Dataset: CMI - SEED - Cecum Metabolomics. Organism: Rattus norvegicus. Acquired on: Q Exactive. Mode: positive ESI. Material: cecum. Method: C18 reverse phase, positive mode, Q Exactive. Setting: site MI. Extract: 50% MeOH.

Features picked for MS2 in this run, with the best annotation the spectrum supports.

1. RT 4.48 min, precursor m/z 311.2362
81.070 <10> C6H9+ / 121.102 <5> C9H13+ / 185.133 <6> C14H17+ / 187.149 <6> C14H19+ / 201.165 <8> / 217.159 <10> C15H21O+ / 241.195 <11> C18H25+ / 253.195 <21> C19H25+ / 293.227 <27> C22H29+ / 311.236 <100> precursor
Call: Ion formula C22H31O+; adduct and structure open.

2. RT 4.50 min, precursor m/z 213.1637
81.070 <5> C6H9+ / 105.070 <8> C8H9+ / 117.070 <9> C9H9+ / 119.085 <5> C9H11+ / 131.086 <13> C10H11+ / 143.086 <11> C11H11+ / 157.101 <26> C12H13+ / 171.117 <20> C13H15+ / 195.117 <6> / 213.164 <100> precursor
Call: Ion formula C16H21+; adduct and structure open.

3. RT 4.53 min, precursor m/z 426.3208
121.101 <8> C9H13+ / 147.116 <15> C11H15+ / 159.117 <21> C12H15+ / 161.132 <14> C12H17+ / 173.132 <12> C13H17+ / 319.244 <14> / 337.253 <40> C24H33O+ / 355.263 <100> C24H35O2+ / 356.267 <13> / 373.273 <36> C24H37O3+
Call: cholic acid, C24H40O5, [M+NH4]+, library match (level 2). SMILES CC(CCC(=O)O)C1CCC2C3C(O)CC4CC(O)CCC4(C)C3CC(O)C12C. Belongs to Steroids and steroid derivatives.

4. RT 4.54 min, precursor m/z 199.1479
74.097 <23> / 100.076 <5> / 131.085 <3> C10H11+ / 143.085 <23> C11H11+ / 145.101 <4> C11H13+ / 157.101 <25> C12H13+ / 157.813 <3> / 162.153 <3> / 171.116 <5> C13H15+ / 199.148 <100> precursor
Call: Ion formula C15H19+; adduct and structure open. May be an in-source fragment.

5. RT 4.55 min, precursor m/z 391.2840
95.085 <23> C7H11+ / 107.086 <23> C8H11+ / 109.101 <12> C8H13+ / 147.117 <13> C11H15+ / 159.117 <32> C12H15+ / 161.133 <20> C12H17+ / 173.133 <13> C13H17+ / 337.253 <39> C24H33O+ / 355.263 <100> C24H35O2+ / 373.274 <23> C24H37O3+
Call: Ion formula C24H39O4+; adduct and structure open.

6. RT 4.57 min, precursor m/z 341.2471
95.085 <9> C7H11+ / 107.086 <9> C8H11+ / 159.117 <5> C12H15+ / 171.117 <10> C13H15+ / 199.148 <8> C15H19+ / 213.164 <12> C16H21+ / 231.138 <9> C15H19O2+ / 281.227 <11> C21H29+ / 323.236 <9> C23H31O+ / 341.248 <100> precursor
Call: Ion C23H33O2+, likely [M+H-2H2O]+ of C23H36O4; structure open. Likely class: Steroids and steroid derivatives.
Candidates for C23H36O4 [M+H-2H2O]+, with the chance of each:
CC(CC(=O)O)C1CCC2C3C=CC4CC(O)CCC4(C)C3CC(O)C12C (0.08)
CC(CC(=O)O)C1C=CC2C3C(O)CC4CC(O)CCC4(C)C3CCC12C (in silico) (0.03)
not listed (0.89)

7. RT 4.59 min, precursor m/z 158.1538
57.070 <11> C4H9+ / 102.091 <44> C5H12NO+ / 103.095 <2> / 105.070 <1> / 116.107 <1> / 117.070 <2> / 125.002 <1> / 131.085 <3> / 144.093 <2> / 158.154 <100> precursor
Call: Ion C9H20NO+, likely [M+H]+ of C9H19NO; structure open.

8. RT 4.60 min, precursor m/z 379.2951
67.055 <12> C5H7+ / 72.081 <53> C4H10N+ / 81.070 <14> C6H9+ / 175.075 <12> C11H11O2+ / 245.190 <15> C17H25O+ / 273.185 <11> / 344.259 <48> C22H34NO2+ / 361.285 <100> C22H37N2O2+ / 362.288 <14> / 379.295 <23> precursor
Call: Ion C22H39N2O3+, likely [M+H]+ of C22H38N2O3; structure open.

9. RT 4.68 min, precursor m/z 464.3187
75.027 <100> C3H7S+ / 92.053 <29> C3H10NS+ / 126.022 <14> C2H8NO3S+ / 147.116 <3> / 161.133 <7> C12H17+ / 215.180 <5> C16H23+ / 229.158 <5> C16H21O+ / 339.267 <7> C24H35O+ / 416.312 <6> / 428.298 <6> C27H42NOS+
Call: Tentative composition C27H46NO3S+.

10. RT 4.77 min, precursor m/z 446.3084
75.027 <100> C3H7S+ / 92.053 <25> C3H10NS+ / 147.117 <6> C11H15+ / 159.117 <7> C12H15+ / 161.133 <12> C12H17+ / 173.133 <6> C13H17+ / 319.243 <8> C24H31+ / 337.253 <15> C24H33O+ / 428.298 <15> C27H42NOS+ / 446.309 <36> precursor
Call: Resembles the [M+H-2H2O]+ spectrum of Met-bMCA (CSCCC(NC(=O)CCC(C)C1CCC2C3C(O)C(O)C4CC(O)CCC4(C)C3CCC12C)C(=O)O, m/z 504.3142); the precursor differs by -C2H2O2. Ion formula C27H44NO2S+. The scaffold is a hypothesis.

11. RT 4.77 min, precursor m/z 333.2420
95.086 <61> C7H11+ / 107.085 <44> C8H11+ / 109.101 <37> C8H13+ / 135.117 <35> C10H15+ / 147.117 <34> C11H15+ / 255.210 <49> C19H27+ / 273.220 <46> C19H29O+ / 297.221 <63> C21H29O+ / 315.231 <100> C21H31O2+ / 333.241 <37> precursor
Call: Ion C21H33O3+, likely [M+H]+ of C21H32O3; structure open.
Candidates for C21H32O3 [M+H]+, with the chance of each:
Alfaxalone, CC(=O)C1CCC2C3CCC4CC(O)CCC4(C)C3C(=O)CC12C (0.24)
CC(=O)C1CCC2C3CCC4CCC(O)CC4(C)C3C(=O)CC12C (0.06)
CC(=O)C1CCC2C3CCC4CCCC(O)C4(C)C3C(=O)CC12C (0.05)
CC(=O)C1CCC2C3CCC4CC(O)C(=O)CC4(C)C3CCC12C (0.05)
CC(=O)C1CCC2(C)C(CCC3C4CCC(=O)OC4(C)CCC32)C1 (in silico) (0.03)
not listed (0.57)

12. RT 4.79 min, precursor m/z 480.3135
75.026 <100> C3H7S+ / 92.053 <23> C3H10NS+ / 209.134 <11> / 307.242 <7> / 317.226 <23> C24H29+ / 335.238 <41> C24H31O+ / 353.249 <10> C24H33O2+ / 426.282 <10> C27H40NOS+ / 444.292 <19> C27H42NO2S+ / 462.304 <26> C27H44NO3S+
Call: Ion formula C27H46NO4S+; adduct and structure open.

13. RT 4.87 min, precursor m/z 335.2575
81.070 <48> C6H9+ / 95.086 <100> C7H11+ / 107.085 <63> C8H11+ / 109.101 <54> C8H13+ / 121.101 <57> C9H13+ / 123.117 <35> C9H15+ / 135.117 <57> C10H15+ / 149.132 <81> C11H17+ / 163.148 <40> C12H19+ / 317.248 <36> C21H33O2+
Call: Ion formula C21H35O3+; adduct and structure open.

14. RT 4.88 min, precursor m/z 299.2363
95.085 <24> C7H11+ / 109.101 <23> C8H13+ / 119.085 <7> C9H11+ / 121.101 <14> C9H13+ / 131.085 <7> C10H11+ / 159.117 <14> C12H15+ / 173.133 <15> C13H17+ / 255.211 <23> C19H27+ / 281.226 <46> C21H29+ / 299.236 <100> precursor
Call: Ion formula C21H31O+; adduct and structure open.

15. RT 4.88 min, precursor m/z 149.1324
55.055 <4> C4H7+ / 67.055 <4> C5H7+ / 69.070 <11> C5H9+ / 79.054 <11> C6H7+ / 81.070 <31> C6H9+ / 91.054 <8> C7H7+ / 93.070 <78> C7H9+ / 107.086 <64> C8H11+ / 121.101 <31> C9H13+ / 149.132 <100> precursor
Call: Ion formula C11H17+; adduct and structure open.

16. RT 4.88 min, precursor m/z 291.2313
81.070 <61> C6H9+ / 95.085 <100> C7H11+ / 107.085 <72> C8H11+ / 109.101 <71> C8H13+ / 121.101 <73> C9H13+ / 123.117 <42> C9H15+ / 135.117 <38> C10H15+ / 149.133 <34> C11H17+ / 231.211 <100> C17H27+ / 291.232 <73> precursor
Call: Ion formula C19H31O2+; adduct and structure open.
Candidates, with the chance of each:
CC12CCC3C(CCC4CCCCC43C)C1CC(=O)OC2 as [M+H]+ (0.24)
CC1(O)CCC2C(CCC3CCCCC32C)C1CCC(=O)O as [M+H-H2O]+ (0.03)
not listed (0.73)

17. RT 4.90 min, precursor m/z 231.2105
81.070 <21> C6H9+ / 93.070 <9> C7H9+ / 95.086 <28> C7H11+ / 109.101 <40> C8H13+ / 121.101 <27> C9H13+ / 123.117 <21> C9H15+ / 135.117 <30> C10H15+ / 161.133 <10> C12H17+ / 175.148 <20> C13H19+ / 231.211 <100> precursor
Call: Ion formula C17H27+; adduct and structure open.

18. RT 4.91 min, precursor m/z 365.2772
77.055 <3> / 126.053 <68> C4H9NNaO2+ / 223.222 <4> / 240.232 <42> C15H30NO+ / 262.214 <49> C15H29NNaO+ / 307.271 <67> C17H36N2NaO+ / 365.278 <100> precursor
Call: Lauramidopropyl betaine, CCCCCCCCCCCC(=O)NCCC[N+](C)(C)CC(=O)[O-] or a close isomer (C19H38N2O3, [M+Na]+).
Candidates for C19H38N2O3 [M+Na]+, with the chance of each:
Lauramidopropyl betaine, CCCCCCCCCCCC(=O)NCCC[N+](C)(C)CC(=O)[O-] (0.94)
not listed (0.06)

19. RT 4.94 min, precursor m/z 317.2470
93.070 <22> C7H9+ / 95.085 <32> C7H11+ / 107.085 <34> C8H11+ / 109.101 <25> C8H13+ / 121.101 <23> C9H13+ / 135.117 <24> C10H15+ / 147.116 <20> C11H15+ / 149.132 <55> C11H17+ / 257.226 <22> / 317.247 <100> precursor
Call: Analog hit: Lithocholic acid | CC(CCC(=O)O)C1CCC2C3CCC4CC(O)CCC4(C)C3CCC12C | [M+H-H2O]+ | delta -42.0470 | -C3H6. That gives C21H33O2+. Treat the relationship as a lead only.

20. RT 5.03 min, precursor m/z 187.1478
54.964 <5> / 55.055 <7> C4H7+ / 74.894 <5> / 88.022 <24> / 131.085 <7> C10H11+ / 145.101 <62> C11H13+ / 159.117 <14> C12H15+ / 184.881 <6> / 187.148 <100> precursor
Call: Ion formula C14H19+; adduct and structure open.

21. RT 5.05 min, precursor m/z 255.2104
109.101 <9> C8H13+ / 133.101 <9> C10H13+ / 145.101 <9> C11H13+ / 147.117 <12> C11H15+ / 159.117 <11> C12H15+ / 171.117 <9> C13H15+ / 185.132 <18> C14H17+ / 199.147 <17> C15H19+ / 213.164 <8> C16H21+ / 255.211 <100> precursor
Call: Ion formula C19H27+; adduct and structure open.

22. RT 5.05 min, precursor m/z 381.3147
95.086 <16> C7H11+ / 105.070 <13> C8H9+ / 107.085 <16> C8H11+ / 109.101 <18> C8H13+ / 119.085 <14> C9H11+ / 145.101 <20> C11H13+ / 159.117 <14> C12H15+ / 161.132 <14> C12H17+ / 227.180 <7> C17H23+ / 381.315 <100> precursor
Call: Ion formula C27H41O+; adduct and structure open. Likely class: Steroids and steroid derivatives.

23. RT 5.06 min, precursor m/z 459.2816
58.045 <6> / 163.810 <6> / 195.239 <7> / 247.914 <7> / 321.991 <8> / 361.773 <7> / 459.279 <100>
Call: Not annotated.

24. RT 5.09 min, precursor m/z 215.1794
95.086 <8> C7H11+ / 105.070 <11> C8H9+ / 107.085 <9> C8H11+ / 119.086 <15> C9H11+ / 121.101 <10> C9H13+ / 131.086 <7> C10H11+ / 133.101 <18> C10H13+ / 145.101 <12> C11H13+ / 159.117 <16> C12H15+ / 215.179 <100> precursor
Call: Ion formula C16H23+; adduct and structure open.

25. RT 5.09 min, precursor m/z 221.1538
81.070 <17> C6H9+ / 93.070 <18> C7H9+ / 105.070 <17> C8H9+ / 107.086 <40> C8H11+ / 119.085 <17> C9H11+ / 159.117 <17> C12H15+ / 161.132 <100> C12H17+ / 185.132 <20> C14H17+ / 203.143 <30> C14H19O+ / 221.154 <52> precursor
Call: Ion formula C14H21O2+; adduct and structure open.

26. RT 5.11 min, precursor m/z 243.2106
81.070 <11> C6H9+ / 95.085 <14> C7H11+ / 121.101 <10> C9H13+ / 133.101 <10> C10H13+ / 135.117 <13> C10H15+ / 147.117 <16> C11H15+ / 149.133 <10> C11H17+ / 161.132 <11> C12H17+ / 187.148 <13> C14H19+ / 243.211 <100> precursor
Call: Ion formula C18H27+; adduct and structure open.

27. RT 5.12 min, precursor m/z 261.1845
95.086 <23> C7H11+ / 105.070 <24> C8H9+ / 107.086 <21> C8H11+ / 119.085 <31> C9H11+ / 133.101 <27> C10H13+ / 147.117 <31> C11H15+ / 161.132 <25> C12H17+ / 201.164 <39> C15H21+ / 243.174 <21> C17H23O+ / 261.185 <100> precursor
Call: Ion formula C17H25O2+; adduct and structure open.

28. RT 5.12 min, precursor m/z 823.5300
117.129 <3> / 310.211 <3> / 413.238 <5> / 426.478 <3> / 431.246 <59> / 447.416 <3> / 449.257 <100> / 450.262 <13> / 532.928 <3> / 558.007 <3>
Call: Unknown.

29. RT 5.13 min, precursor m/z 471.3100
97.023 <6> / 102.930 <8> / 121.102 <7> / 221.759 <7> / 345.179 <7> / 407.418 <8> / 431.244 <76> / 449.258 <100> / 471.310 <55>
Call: Not annotated.

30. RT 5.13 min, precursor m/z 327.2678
107.085 <15> C8H11+ / 145.101 <9> C11H13+ / 147.117 <18> C11H15+ / 149.132 <14> C11H17+ / 159.117 <9> C12H15+ / 161.133 <14> C12H17+ / 201.163 <16> C15H21+ / 215.180 <100> C16H23+ / 309.257 <36> C23H33+ / 327.268 <86> precursor
Call: Ion formula C23H35O+; adduct and structure open. Likely class: Steroids and steroid derivatives.
Candidates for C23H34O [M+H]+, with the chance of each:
C=C1C=CCC23CCC4C(CCC5CC(O)CCC54C)C2CCC13 (0.07)
C#CC(C)C1CCC2C3CC=C4CC(O)CCC4(C)C3CCC12C (0.06)
CC1CC(O)CC2CCC3=C4CCC5CCCCC5C4=CCC3C12 (0.03)
not listed (0.84)
